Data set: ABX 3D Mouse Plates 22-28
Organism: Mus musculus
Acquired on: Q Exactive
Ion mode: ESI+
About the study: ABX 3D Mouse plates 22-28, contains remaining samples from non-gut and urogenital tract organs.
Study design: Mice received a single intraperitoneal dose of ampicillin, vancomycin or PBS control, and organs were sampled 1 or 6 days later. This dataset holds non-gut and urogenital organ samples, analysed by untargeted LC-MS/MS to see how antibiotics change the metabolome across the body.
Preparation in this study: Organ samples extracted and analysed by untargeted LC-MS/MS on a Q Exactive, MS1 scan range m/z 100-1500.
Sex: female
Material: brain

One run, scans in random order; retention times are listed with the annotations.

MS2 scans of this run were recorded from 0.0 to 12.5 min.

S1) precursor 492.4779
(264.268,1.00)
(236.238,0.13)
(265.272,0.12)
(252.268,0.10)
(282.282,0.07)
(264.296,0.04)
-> [M+H-H2O]+ of Cer 18:1;O2/14:0, C32H63NO3 (rule-based lipid annotation). Double-bond positions are not determined. Retention 589 s.
Assigned peaks: 264.268: C18H34N+; 252.268: C17H34N+; 236.238: C16H30N+

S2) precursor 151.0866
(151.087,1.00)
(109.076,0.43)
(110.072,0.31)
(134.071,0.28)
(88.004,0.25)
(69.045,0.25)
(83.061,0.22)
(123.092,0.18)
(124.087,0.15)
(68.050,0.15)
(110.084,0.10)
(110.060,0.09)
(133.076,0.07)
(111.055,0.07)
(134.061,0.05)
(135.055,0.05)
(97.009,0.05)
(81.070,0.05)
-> Likely formula C8H10N2O ([M+H]+, ion C8H11N2O+). (p = 0.97). Retention 558 s.
Assigned peaks: 151.087: precursor; 135.055: C7H7N2O+ loss of CH4; 134.061: C8H8NO+ loss of NH3; 133.076: C8H9N2+ loss of H2O; 123.092: C7H11N2+ loss of CO; 111.055: C5H7N2O+ loss of C3H4; 110.060: C6H8NO+ loss of C2H3N; 109.076: C6H9N2+ loss of C2H2O; 83.061: C4H7N2+ loss of C4H4O; 81.070: C6H9+ loss of C2H2N2O; 69.045: C3H5N2+ loss of C5H6O; 68.050: C4H6N+ loss of C4H5NO
Possible structures for C8H10N2O [M+H]+ (probability): 4`-Aminoacetanilide, CC(=O)Nc1ccc(N)cc1 27%; 3-Aminoacetanilide, CC(=O)Nc1cccc(N)c1 8%; 2-Acetyl-3,5-dimethylpyrazine, CC(=O)c1ncc(C)nc1C 5%; 2-Acetyl-3,6-dimethylpyrazine, CC(=O)c1nc(C)cnc1C 4%; none of these 56%

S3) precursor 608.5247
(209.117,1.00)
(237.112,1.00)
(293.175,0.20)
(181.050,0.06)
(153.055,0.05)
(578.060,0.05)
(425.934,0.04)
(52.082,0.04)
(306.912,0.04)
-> Best ion formula, uncertain: C37H70NO5+. (p = 0.59). Retention 618 s.
Assigned peaks: 293.175: C17H25O4+; 237.112: C13H17O4+; 209.117: C12H17O3+; 181.050: C9H9O4+; 153.055: C8H9O3+

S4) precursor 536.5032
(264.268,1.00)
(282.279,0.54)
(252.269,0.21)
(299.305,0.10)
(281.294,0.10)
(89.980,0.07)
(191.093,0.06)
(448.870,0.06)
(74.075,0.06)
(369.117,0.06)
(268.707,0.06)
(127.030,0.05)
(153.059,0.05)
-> Fragments are those of a ceramide. Mass fits Cer 18:1;O2/16:1, C34H65NO3, as [M+H]+. Double-bond positions are not determined. Retention 601 s.
Assigned peaks: 282.279: C18H36NO+; 264.268: C18H34N+; 252.269: C17H34N+

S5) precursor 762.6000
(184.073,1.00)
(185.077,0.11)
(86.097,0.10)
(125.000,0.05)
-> [M+H]+ of PC 34:0, C42H84NO8P (rule-based lipid annotation). Retention 567 s.
Assigned peaks: 184.073: C5H15NO4P+; 125.000: C2H6O4P+; 86.097: C5H12N+

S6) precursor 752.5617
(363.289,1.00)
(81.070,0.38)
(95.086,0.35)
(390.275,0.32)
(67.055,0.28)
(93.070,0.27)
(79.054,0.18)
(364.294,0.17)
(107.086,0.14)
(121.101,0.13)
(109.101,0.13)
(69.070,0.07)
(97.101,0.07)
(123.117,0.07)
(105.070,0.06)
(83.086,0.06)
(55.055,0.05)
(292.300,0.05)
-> Ion formula C43H79NO7P+; adduct and structure open. Likely class: Glycerophospholipids. (p = 0.99). Retention 540 s.
Assigned peaks: 363.289: C23H39O3+; 292.300: C20H38N+; 123.117: C9H15+; 121.101: C9H13+; 109.101: C8H13+; 107.086: C8H11+; 105.070: C8H9+; 97.101: C7H13+; 95.086: C7H11+; 93.070: C7H9+; 83.086: C6H11+; 81.070: C6H9+; 79.054: C6H7+; 69.070: C5H9+; 67.055: C5H7+; 55.055: C4H7+

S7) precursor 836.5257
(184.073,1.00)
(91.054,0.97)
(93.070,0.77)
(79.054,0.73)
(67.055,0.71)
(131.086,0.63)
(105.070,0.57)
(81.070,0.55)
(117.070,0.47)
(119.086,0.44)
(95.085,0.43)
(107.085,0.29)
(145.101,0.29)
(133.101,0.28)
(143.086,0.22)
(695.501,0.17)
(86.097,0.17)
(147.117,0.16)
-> Ion formula C49H75NO8P+; adduct and structure open. (p = 0.95). Retention 549 s.
Assigned peaks: 184.073: C5H15NO4P+; 147.117: C11H15+; 145.101: C11H13+; 143.086: C11H11+; 133.101: C10H13+; 131.086: C10H11+; 119.086: C9H11+; 117.070: C9H9+; 107.085: C8H11+; 105.070: C8H9+; 95.085: C7H11+; 93.070: C7H9+; 91.054: C7H7+; 86.097: C5H12N+; 81.070: C6H9+; 79.054: C6H7+; 67.055: C5H7+

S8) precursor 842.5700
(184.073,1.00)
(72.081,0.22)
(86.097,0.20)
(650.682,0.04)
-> Precursor ion composition C49H81NO8P+; no structure assigned. Retention 545 s.
Assigned peaks: 184.073: C5H15NO4P+; 86.097: C5H12N+; 72.081: C4H10N+
